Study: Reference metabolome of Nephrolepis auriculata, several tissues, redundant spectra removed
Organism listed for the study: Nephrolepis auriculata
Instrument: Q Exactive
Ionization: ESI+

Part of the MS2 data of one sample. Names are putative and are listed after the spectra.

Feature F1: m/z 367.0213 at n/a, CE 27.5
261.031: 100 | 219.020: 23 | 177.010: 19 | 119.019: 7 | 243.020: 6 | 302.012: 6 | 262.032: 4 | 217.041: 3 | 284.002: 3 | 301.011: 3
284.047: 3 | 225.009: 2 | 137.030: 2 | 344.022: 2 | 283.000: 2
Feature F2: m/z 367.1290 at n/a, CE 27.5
163.039: 100 C9H7O3+ caffeoyl acylium | 135.044: 20 C8H7O2+ from *C=Cc1ccc(O)c(O)c1 | 188.071: 16 C11H10NO2+ from *C(Cc1c[nH]c2ccccc12)C(=O)O | 145.029: 14 C9H5O2+ | 117.034: 10 C8H5O+ | 205.097: 9 C11H13N2O2+ from *NC(Cc1c[nH]c2ccccc12)C(=O)O | 89.039: 9 C7H5+ | 146.060: 6 C9H8NO+ | 159.092: 4 C10H11N2+ tryptophan immonium | 107.050: 2 C7H7O+
Feature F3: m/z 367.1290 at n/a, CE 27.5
163.039: 100 C9H7O3+ caffeoyl acylium | 135.044: 24 C8H7O2+ from *C=Cc1ccc(O)c(O)c1 | 188.071: 16 C11H10NO2+ from *C(Cc1c[nH]c2ccccc12)C(=O)O | 145.029: 13 C9H5O2+ | 117.034: 12 C8H5O+ | 89.039: 10 C7H5+ | 205.097: 8 C11H13N2O2+ from *NC(Cc1c[nH]c2ccccc12)C(=O)O | 146.060: 7 C9H8NO+ | 159.092: 4 C10H11N2+ tryptophan immonium | 107.050: 2 C7H7O+
118.065: 2 C8H8N+ from *c1c[nH]c2ccccc12 | 79.055: 2 C6H7+
Feature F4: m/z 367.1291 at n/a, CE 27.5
147.044: 100 C9H7O2+ | 119.049: 35 C8H7O+ | 91.055: 17 C7H7+ | 367.128: 17 precursor | 130.065: 10 C9H8N+ | 349.119: 10 C20H17N2O4+ loss of H2O | 163.039: 10 C9H7O3+ | 203.082: 9 C11H11N2O2+ loss of C9H8O3 | 221.093: 8 C11H13N2O3+ loss of C9H6O2 | 175.087: 7 C10H11N2O+ loss of C10H8O4
246.091: 7 C17H12NO+ loss of C3H7NO4 | 303.159: 7 | 321.170: 7 | 107.050: 6 C7H7O+ | 233.153: 6 | 220.076: 5 C15H10NO+ loss of C5H9NO4 | 332.091: 5 | 81.071: 4 C6H9+ | 157.076: 4 C10H9N2+ | 234.092: 4 C16H12NO+ loss of C4H7NO4
144.081: 4 | 158.060: 4 | 280.096: 4 | 188.070: 4 | 177.091: 4 | 261.147: 3 | 148.076: 3 | 146.060: 3
Feature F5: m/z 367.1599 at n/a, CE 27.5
147.044: 100 C9H7O2+ | 85.029: 64 C4H5O2+ | 87.008: 43 C3H3O3+ | 105.019: 42 C3H5O4+ | 127.039: 40 C6H7O3+ | 119.049: 32 C8H7O+ | 69.034: 29 C4H5O+ | 97.029: 18 C5H5O2+ | 109.029: 17 C6H5O2+ | 91.055: 16 C7H7+
81.034: 13 C5H5O+ | 145.050: 13 C6H9O4+ | 203.082: 13 | 83.050: 9 C5H7O+ | 231.050: 7 | 69.964: 6 | 99.045: 6 C5H7O2+ | 61.029: 4 C2H5O2+ | 157.076: 4 | 57.071: 4
130.065: 4 | 163.112: 4 | 221.092: 4 | 175.087: 4 | 53.039: 4 | 55.019: 3 | 57.034: 3 | 121.065: 3
Feature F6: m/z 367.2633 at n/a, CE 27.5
119.086: 100 C9H11+ | 105.070: 91 C8H9+ | 93.071: 82 C7H9+ | 133.101: 79 C10H13+ | 81.071: 76 C6H9+ | 107.086: 67 C8H11+ | 91.055: 63 C7H7+ | 95.086: 63 C7H11+ | 67.055: 61 C5H7+ | 121.101: 58 C9H13+
131.086: 56 C10H11+ | 79.055: 56 C6H7+ | 145.101: 56 C11H13+ | 157.101: 55 C12H13+ | 161.097: 53 C11H13O+ | 109.102: 49 C8H13+ | 69.071: 43 C5H9+ | 95.050: 39 C6H7O+ | 143.086: 37 C11H11+ | 55.055: 31 C4H7+
159.117: 30 C12H15+ | 171.117: 29 C13H15+ loss of C12H20O2 | 173.133: 27 C13H17+ loss of C12H18O2 | 183.117: 27 C14H15+ loss of C11H20O2 | 169.101: 27 C13H13+ loss of C12H22O2 | 209.133: 26 C16H17+ loss of C9H18O2 | 129.070: 25 C10H9+ | 117.070: 22 C9H9+
Feature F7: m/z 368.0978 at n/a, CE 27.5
206.045: 100 C10H8NO4+ loss of C6H10O5 | 178.050: 62 C9H8NO3+ loss of C7H10O6 | 132.045: 8 C8H6NO+ | 85.029: 5 C4H5O2+ | 97.029: 3 | 69.034: 2
Feature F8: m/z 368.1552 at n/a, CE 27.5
85.029: 100 C4H5O2+ | 127.039: 78 C6H7O3+ | 97.029: 69 C5H5O2+ | 145.050: 47 C6H9O4+ | 105.019: 44 C3H5O4+ | 87.008: 39 C3H3O3+ | 69.034: 34 C4H5O+ | 81.034: 34 C5H5O+ | 147.044: 33 C9H7O2+ | 109.029: 30 C6H5O2+
148.047: 24 | 159.029: 24 C6H7O5+ | 99.045: 18 C5H7O2+ | 108.045: 16 | 231.050: 15 | 73.029: 13 C3H5O2+ | 126.055: 12 | 53.039: 12 C4H5+ | 91.055: 11 C7H7+ | 119.050: 11 C8H7O+
55.019: 8 C3H3O+ | 86.097: 7 | 120.053: 7 | 70.066: 7 | 248.078: 6 C9H14NO7+ loss of C5H12O3 | 117.019: 6 C4H5O4+ | 92.058: 6 | 203.082: 5
Feature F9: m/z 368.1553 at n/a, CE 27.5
85.066: 100 C5H9O+ | 85.029: 92 C4H5O2+ | 105.019: 56 C3H5O4+ | 127.039: 54 C6H7O3+ | 97.029: 42 C5H5O2+ | 87.008: 34 C3H3O3+ | 69.034: 34 C4H5O+ | 145.050: 31 C6H9O4+ | 81.034: 21 C5H5O+ | 109.029: 20 C6H5O2+
206.045: 17 | 99.045: 16 C5H7O2+ | 159.029: 15 C6H7O5+ | 123.044: 14 C7H7O2+ | 103.076: 14 C5H11O2+ | 231.050: 14 | 124.048: 10 | 147.044: 9 C9H7O2+ | 107.050: 8 C7H7O+ | 178.049: 8
55.019: 8 C3H3O+ | 249.061: 7 C9H13O8+ loss of C5H13NO2 | 61.029: 6 C2H5O2+ | 73.029: 6 C3H5O2+ | 177.055: 6 C10H9O3+ loss of C4H17NO7 | 57.034: 6 C3H5O+ | 148.048: 6 | 206.083: 5 C11H12NO3+ loss of C3H14O7
Feature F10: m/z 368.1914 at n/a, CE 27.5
97.102: 100 C7H13+ | 189.112: 87 C9H17O4+ loss of C6H13NO5 | 143.107: 64 C8H15O2+ | 55.055: 28 C4H7+ | 171.102: 27 C9H15O3+ loss of C6H15NO6 | 125.096: 26 C8H13O+ | 147.044: 19 C9H7O2+ | 148.048: 16 | 85.029: 14 C4H5O2+ | 69.071: 8 C5H9+
97.029: 5 C5H5O2+ | 119.049: 5 C8H7O+ | 69.034: 4 | 145.049: 3 | 180.087: 3 | 91.055: 3 | 81.034: 3 | 127.039: 3 | 204.086: 3 | 120.053: 2
Feature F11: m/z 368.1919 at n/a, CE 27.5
153.091: 100 C9H13O2+ | 93.071: 50 C7H9+ | 171.102: 43 C9H15O3+ loss of C6H15NO6 | 111.081: 41 C7H11O+ | 107.086: 40 C8H11+ | 109.102: 33 C8H13+ | 135.081: 29 C9H11O+ | 85.029: 22 C4H5O2+ | 125.096: 18 C8H13O+ | 127.039: 15 C6H7O3+
91.055: 12 C7H7+ | 69.034: 11 C4H5O+ | 97.029: 10 C5H5O2+ | 105.019: 10 C3H5O4+ | 67.055: 8 C5H7+ | 145.050: 8 C6H9O4+ | 109.029: 7 C6H5O2+ | 95.050: 7 C6H7O+ | 55.019: 5 C3H3O+ | 81.034: 5 C5H5O+
109.065: 5 C7H9O+ | 136.062: 5 | 99.045: 5 C5H7O2+ | 81.071: 4 C6H9+ | 83.050: 4 C5H7O+ | 55.055: 4 C4H7+ | 79.055: 4 C6H7+ | 189.113: 4 C9H17O4+ loss of C6H13NO5
Feature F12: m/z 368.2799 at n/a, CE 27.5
81.071: 100 C6H9+ | 91.055: 85 C7H7+ | 105.070: 68 C8H9+ | 67.055: 64 C5H7+ | 106.087: 61 | 79.055: 58 C6H7+ | 109.101: 55 C8H13+ | 95.086: 52 C7H11+ | 119.085: 51 C9H11+ | 60.082: 45
133.101: 45 C10H13+ | 145.102: 44 C11H13+ | 93.071: 41 C7H9+ | 69.071: 41 C5H9+ | 131.086: 40 C10H11+ | 121.101: 39 C9H13+ | 120.089: 38 | 55.055: 33 C4H7+ | 132.089: 32 | 94.074: 31
95.050: 29 C6H7O+ | 327.164: 28 | 106.074: 27 | 107.086: 26 C8H11+ | 117.070: 26 C9H9+ | 118.973: 25 | 299.061: 25 | 115.055: 25 C9H7+
Feature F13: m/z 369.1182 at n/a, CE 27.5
121.065: 100 C8H9O+ | 163.076: 44 C10H11O2+ | 85.029: 23 C4H5O2+ | 229.086: 19 C14H13O3+ loss of C3H8O6 | 187.075: 18 C12H11O2+ loss of C5H10O7 | 117.070: 18 C9H9+ | 133.065: 17 C9H9O+ | 145.065: 17 C10H9O+ | 103.040: 16 C4H7O3+ | 189.040: 15 C7H9O6+ loss of C10H12O3
91.055: 14 C7H7+ | 107.050: 14 C7H7O+ | 105.070: 13 C8H9+ | 103.055: 12 C8H7+ | 135.081: 12 C9H11O+ | 157.065: 11 C11H9O+ | 151.076: 11 C9H11O2+ | 93.071: 11 C7H9+ | 87.008: 9 C3H3O3+ | 211.076: 9 C14H11O2+ loss of C3H10O7
115.055: 8 C9H7+ | 161.060: 8 C10H9O2+ | 129.018: 8 C5H5O4+ | 183.081: 7 C13H11O+ loss of C4H10O8 | 107.086: 7 C8H11+ | 69.034: 6 C4H5O+ | 147.029: 6 C5H7O5+ | 283.118: 6 C14H19O6+ loss of C3H2O3
Feature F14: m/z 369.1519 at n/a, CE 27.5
136.062: 100 C5H6N5+ | 237.110: 45 C9H13N6O2+ loss of C5H8O4 | 162.041: 22 | 76.076: 9 C3H10NO+ | 121.065: 3
Feature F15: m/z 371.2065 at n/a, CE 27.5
279.159: 100 C16H23O4+ loss of C3H8O3 | 251.164: 34 C15H23O3+ loss of C4H8O4 | 111.008: 21 C5H3O3+ | 353.196: 18 C19H29O6+ loss of H2O | 139.039: 15 C7H7O3+ | 69.071: 14 C5H9+ | 209.154: 9 C13H21O2+ loss of C6H10O5 | 81.071: 9 C6H9+ | 83.086: 8 C6H11+ | 127.039: 8 C6H7O3+
55.055: 8 C4H7+ | 68.998: 7 C3HO2+ | 107.086: 6 C8H11+ | 121.102: 5 C9H13+ | 93.071: 5 C7H9+ | 95.086: 5 C7H11+ | 67.055: 5 C5H7+ | 111.044: 4 C6H7O2+ | 149.132: 4 C11H17+ | 97.065: 4
163.148: 4 | 97.102: 3 | 125.096: 3 | 280.163: 3 | 83.050: 3 | 227.164: 3 | 195.101: 3 | 111.081: 2
Feature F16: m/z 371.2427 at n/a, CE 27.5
95.086: 100 C7H11+ | 111.081: 41 C7H11O+ | 81.071: 34 C6H9+ | 178.050: 32 | 93.070: 30 C7H9+ | 133.101: 27 C10H13+ | 107.086: 27 C8H11+ | 85.065: 25 C5H9O+ | 67.055: 23 C5H7+ | 141.091: 23 C8H13O2+
109.101: 23 C8H13+ | 123.081: 19 C8H11O+ | 335.222: 17 C20H31O4+ loss of 2 H2O | 151.075: 17 C9H11O2+ | 151.112: 16 C10H15O+ | 69.071: 15 C5H9+ | 105.070: 15 C8H9+ | 55.055: 15 C4H7+ | 121.101: 14 C9H13+ | 149.133: 14 C11H17+
353.232: 14 | 135.117: 14 C10H15+ | 153.127: 13 C10H17O+ | 187.097: 13 C9H15O4+ loss of C11H20O2 | 191.143: 12 C13H19O+ loss of C7H16O5 | 97.065: 11 C6H9O+ | 113.060: 10 C6H9O2+ | 123.117: 10 C9H15+
Feature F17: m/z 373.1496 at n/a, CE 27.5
137.096: 100 C9H13O+ | 233.117: 64 C14H17O3+ loss of C3H8O6 | 85.029: 41 C4H5O2+ | 107.086: 39 C8H11+ | 71.050: 39 C4H7O+ | 95.050: 36 C6H7O+ | 191.107: 33 C12H15O2+ loss of C5H10O7 | 209.118: 33 C12H17O3+ loss of C5H8O6 | 121.065: 26 C8H9O+ | 81.034: 26 C5H5O+
167.107: 24 C10H15O2+ | 91.055: 23 C7H7+ | 119.086: 22 C9H11+ | 93.071: 22 C7H9+ | 69.034: 21 C4H5O+ | 109.029: 21 C6H5O2+ | 123.081: 20 C8H11O+ | 251.127: 19 | 67.055: 18 C5H7+ | 125.096: 18 C8H13O+
109.102: 16 C8H13+ | 95.086: 16 C7H11+ | 137.060: 16 C8H9O2+ | 165.055: 14 C9H9O3+ | 105.071: 14 C8H9+ | 163.076: 14 C10H11O2+ | 127.039: 13 C6H7O3+ | 109.065: 13 C7H9O+
Feature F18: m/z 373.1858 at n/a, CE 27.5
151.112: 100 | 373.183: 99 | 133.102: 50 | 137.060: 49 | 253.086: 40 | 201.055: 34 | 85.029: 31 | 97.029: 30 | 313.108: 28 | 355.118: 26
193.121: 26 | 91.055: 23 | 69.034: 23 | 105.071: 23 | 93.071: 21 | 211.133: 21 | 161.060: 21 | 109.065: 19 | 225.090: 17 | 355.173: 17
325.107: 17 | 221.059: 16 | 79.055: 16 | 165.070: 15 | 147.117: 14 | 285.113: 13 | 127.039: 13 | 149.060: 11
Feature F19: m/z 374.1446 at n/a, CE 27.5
85.029: 100 C4H5O2+ | 127.039: 86 C6H7O3+ | 145.050: 48 C6H9O4+ | 97.029: 47 C5H5O2+ | 105.019: 34 C3H5O4+ | 81.034: 33 C5H5O+ | 69.034: 32 C4H5O+ | 87.008: 31 C3H3O3+ | 109.029: 29 C6H5O2+ | 159.029: 27 C6H7O5+
231.051: 16 C9H11O7+ loss of C7H13NO2 | 99.044: 15 C5H7O2+ | 55.019: 10 C3H3O+ | 53.039: 9 C4H5+ | 73.029: 8 C3H5O2+ | 108.045: 7 | 57.034: 6 C3H5O+ | 61.029: 5 C2H5O2+ | 71.050: 5 C4H7O+ | 91.040: 5 C3H7O3+
126.055: 5 | 180.065: 4 | 147.028: 4 C5H7O5+ | 189.039: 4 C7H9O6+ loss of C9H15NO3 | 103.039: 4 | 117.019: 4 | 248.076: 4 | 129.018: 3
Feature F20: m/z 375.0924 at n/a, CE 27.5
127.039: 100 C6H7O3+ | 85.029: 4 | 81.034: 3 | 109.029: 2 | 69.034: 2 | 87.008: 2

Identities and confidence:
F1 (367.0213): Not annotated.
F2 (367.1290): [M+H]+, C20H18N2O5, OC(=O)C(Cc1c[nH]c2ccccc12)NC(=O)C=Cc1ccc(O)c(O)c1, N-Caffeoyltryptophan [level 2]
F3 (367.1290): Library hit: N-Caffeoyltryptophan; C20H18N2O5; [M+H]+; O=C(C=Cc1ccc(O)c(O)c1)NC(Cc1c[nH]c2ccccc12)C(=O)O.
F4 (367.1291): Ion C20H19N2O5+, likely [M+H]+ of C20H18N2O5; structure open.
Possible structures for C20H18N2O5 [M+H]+ (probability): 0.09 O=C(O)C1CC2(O)c3ccccc3NC2N1C(=O)C=Cc1ccc(O)cc1 (in silico); 0.08 O=C(C=Cc1ccc(O)cc1)NC(Cc1c[nH]c2ccc(O)cc12)C(=O)O; 0.83 not listed
F5 (367.1599): Ion C15H27O10+, likely [M+H]+ of C15H26O10; structure open.
Possible structures for C15H26O10 [M+H]+ (probability): 0.15 CCCCOCCOC1OC(COC(=O)CC(=O)O)C(O)C(O)C1O (in silico); 0.85 not listed
F6 (367.2633): Ion formula C25H35O2+; adduct and structure open.
Possible structures (probability): 0.19 CC(C=O)=CC=CC=C(C)C=CC=C(C)C=CC1C(C)=CC(O)CC1(C)C as [M+H]+; 0.08 CC(C=O)=CC=CC=C(C)C=CC=C(C)C=CC1(O)C(C)(C)CCCC1(C)O as [M+H-H2O]+; 0.73 not listed
F7 (368.0978): Ion formula C16H18NO9+; adduct and structure open.
F8 (368.1552): Ion C14H26NO10+, likely [M+NH4]+ of C14H22O10; structure open.
F9 (368.1553): Ion C14H26NO10+, likely [M+NH4]+ of C14H22O10; structure open.
F10 (368.1914): Ion C15H30NO9+, likely [M+NH4]+ of C15H26O9; structure open.
Possible structures for C15H26O9 [M+NH4]+ (probability): 0.18 AzAG, O=C(O)CCCCCCCC(=O)OC1OC(CO)C(O)C(O)C1O; 0.82 not listed
F11 (368.1919): Ion C15H30NO9+, likely [M+NH4]+ of C15H26O9; structure open.
F12 (368.2799): Ion formula C21H38NO4+; adduct and structure open.
F13 (369.1182): Ion formula C17H21O9+; adduct and structure open.
Possible structures for C17H22O10 [M+H-H2O]+ (probability): 0.12 O=C(O)CC(=O)OCC1OC(OCCc2ccc(O)cc2)C(O)C(O)C1O; 0.88 not listed
F14 (369.1519): Ion C14H21N6O6+, likely [M+H]+ of C14H20N6O6; structure open.
Possible structures for C14H20N6O6 [M+H]+ (probability): 0.21 CC(O)CNC(=O)Nc1ncnc2c1ncn2C1OC(CO)C(O)C1O (in silico); 0.03 O=C(NCCCO)Nc1ncnc2c1ncn2C1OC(CO)C(O)C1O (in silico); 0.76 not listed
F15 (371.2065): Ion formula C19H31O7+; adduct and structure open.
F16 (371.2427): Ion C20H35O6+, likely [M+H]+ of C20H34O6; structure open.
Possible structures for C20H34O6 [M+H]+ (probability): 0.30 CCC1OC(=O)C(C)C(O)C(C)C(=O)C(C)CC(C)C(=O)CC(O)C1C; 0.26 CCC1OC(=O)C(C)C(=O)C(C)C(O)C(C)CCC(=O)C(C)C(O)C1C; 0.04 C=C1CC(C)C(O)C(C)C(O)C(C)C(=O)OC(C)C(C)C(O)C(C)C1=O; 0.40 not listed
F17 (373.1496): Ion C17H25O9+, likely [M+H]+ of C17H24O9; structure open.
F18 (373.1858): Not annotated.
F19 (374.1446): Ion C16H24NO9+, likely [M+NH4]+ of C16H20O9; structure open.
F20 (375.0924): Ion formula C15H19O11+; adduct and structure open.
